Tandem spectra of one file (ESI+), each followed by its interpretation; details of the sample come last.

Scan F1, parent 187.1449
(84.081 2595) C5H10N+; (86.098 9999) C5H12N+; (87.101 522); (111.081 430) C7H11O+; (112.075 592) C6H10NO+; (129.104 1516); (130.087 1318) C6H12NO2+; (142.123 720) C8H16NO+; (147.113 3674) C6H15N2O2+; (164.084 486)
ID: Ion formula C9H19N2O2+; adduct and structure open. Eluted at 37 s.

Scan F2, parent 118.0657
(90.048 152); (91.054 848) C7H7+; (92.058 127); (94.013 157); (105.020 83); (111.020 120); (115.055 83); (116.034 83); (116.062 105); (118.065 9999) C8H8N+ precursor
ID: Ion formula C8H8N+; adduct and structure open. Eluted at 76 s.

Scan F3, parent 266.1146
(86.097 648) C5H12N+; (106.029 451) C6H4NO+; (190.098 992) C10H12N3O+; (202.098 3383) C11H12N3O+; (203.102 498); (220.110 1183); (236.105 1686) C11H14N3O3+; (248.104 5112) C12H14N3O3+; (249.105 572); (266.115 9999) C12H16N3O4+ precursor
ID: Ion formula C12H16N3O4+; adduct and structure open. Eluted at 109 s.

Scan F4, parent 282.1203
(84.045 665) C4H6NO+; (84.081 2158) C5H10N+; (110.071 1044) C5H8N3+; (116.073 633); (129.104 1297); (136.063 9999) C5H6N5+; (137.067 911); (150.079 1177) C8H10N2O+•; (152.056 740) C5H6N5O+; (282.119 1139) C11H16N5O4+ precursor
ID: Likely formula C11H15N5O4 ([M+H]+, ion C11H16N5O4+). Eluted at 44 s.
Structure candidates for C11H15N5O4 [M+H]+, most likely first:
CC1(O)C(CO)OC(n2cnc3c(N)ncnc32)C1O 8%
3'-O-Methyladenosine, COC1C(CO)OC(n2cnc3c(N)ncnc32)C1O 5%
5-(6-aminopurin-9-yl)-2,4-bis(hydroxymethyl)oxolan-3-ol, Nc1ncnc2c1ncn2C1OC(CO)C(O)C1CO 4%
something else 83%

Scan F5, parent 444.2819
(129.102 1360) C6H13N2O+; (146.062 856); (188.071 5048) C11H10NO2+; (205.099 3044); (216.135 837) C9H18N3O3+; (229.155 6083) C11H21N2O3+; (316.185 1197); (442.242 2215); (442.280 2107); (444.285 9999)
ID: Likely formula C20H37N5O6 ([M+H]+, ion C20H38N5O6+). Eluted at 85 s.

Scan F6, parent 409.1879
(118.065 1219) C8H8N+; (143.074 400); (144.081 892) C10H10N+; (146.061 2934) C9H8NO+; (159.093 314); (170.061 353); (188.072 9999) C11H10NO2+; (189.075 757); (205.098 6362) C11H13N2O2+; (206.101 715)
ID: Ion formula C22H25N4O4+; adduct and structure open. Likely class: Indoles and derivatives. Eluted at 74 s.

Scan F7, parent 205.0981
(115.053 1074); (118.066 2376) C8H8N+; (143.074 896); (144.080 1305) C10H10N+; (146.060 5234) C9H8NO+; (159.093 1017) C10H11N2+ tryptophan immonium; (170.061 590) C11H8NO+; (188.072 9999) C11H10NO2+; (189.074 1251); (205.098 896) C11H13N2O2+ precursor
ID: Tryptophan, C11H12N2O2, [M+H]+, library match (level 2). SMILES NC(Cc1c[nH]c2ccccc12)C(=O)O. Compound class: Organoheterocyclic compounds > Indoles and derivatives. Eluted at 71 s.

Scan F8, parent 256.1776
(84.082 816) C5H10N+; (86.097 468) C5H12N+; (98.060 663) C5H8NO+; (110.072 254) C5H8N3+; (127.089 265); (152.107 654) C9H14NO+; (169.135 1821) C9H17N2O+; (197.129 3466) C10H17N2O2+; (239.151 341) C11H19N4O2+; (256.179 9999) C11H22N5O2+ precursor
ID: Likely formula C11H21N5O2 ([M+H]+, ion C11H22N5O2+). Likely class: Carboxylic acids and derivatives. Eluted at 45 s.
Structure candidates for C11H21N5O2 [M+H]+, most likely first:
CC(C)C1NC(=O)C(CCCNC(=N)N)NC1=O (in silico) 11%
something else 89%

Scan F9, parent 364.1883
(84.082 1074) C5H10N+; (86.096 769) C5H12N+; (110.072 906) C5H8N3+; (120.081 9999) C8H10N+; (129.105 662); (136.077 680) C8H10NO+; (152.056 930) C4H10NO5+; (166.087 8051) C9H12NO2+; (167.091 668); (199.110 2098) C12H13N3+•
ID: Likely formula C18H25N3O5 ([M+H]+, ion C18H26N3O5+). Eluted at 44 s.

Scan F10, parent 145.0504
(81.033 830) C5H5O+; (84.080 374); (99.044 7460) C5H7O2+; (100.051 246); (103.074 272); (112.010 246); (118.066 538); (121.011 282); (127.039 5170) C6H7O3+; (145.051 9999) C6H9O4+ precursor
ID: Ion formula C6H9O4+; adduct and structure open. Eluted at 36 s.

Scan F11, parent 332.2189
(84.082 2256); (86.097 9999) C5H12N+; (146.060 1708) C9H8NO+; (185.165 6742) C10H21N2O+; (188.071 2988); (199.182 3828) C11H23N2O+; (205.100 1866); (213.161 3513) C11H21N2O2+; (219.135 1938) C9H19N2O4+; (227.179 1963)
ID: Likely formula C15H29N3O5 ([M+H]+, ion C15H30N3O5+). Eluted at 81 s.

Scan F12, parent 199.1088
(84.082 922); (86.097 965) C5H12N+; (110.073 1095); (120.082 1144) C8H10N+; (125.072 613) C6H9N2O+; (136.077 656) C8H10NO+; (153.103 3579) C8H13N2O+; (181.100 3108); (182.104 548); (199.109 9999)
ID: Ion formula C9H15N2O3+; adduct and structure open. Eluted at 36 s.

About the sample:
Organism: Eggerthella lenta
Acquired on: maXis
Preparation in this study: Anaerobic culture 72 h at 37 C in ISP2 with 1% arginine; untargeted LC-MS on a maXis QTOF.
This injection: strain: CC86D54; setting: anaerobic, 37 C; time: 72 h; method: maXis; medium: ISP2 with 1% arginine
Title: UCSF E lenta cultures of 30 isolates
Tags: culture
MassIVE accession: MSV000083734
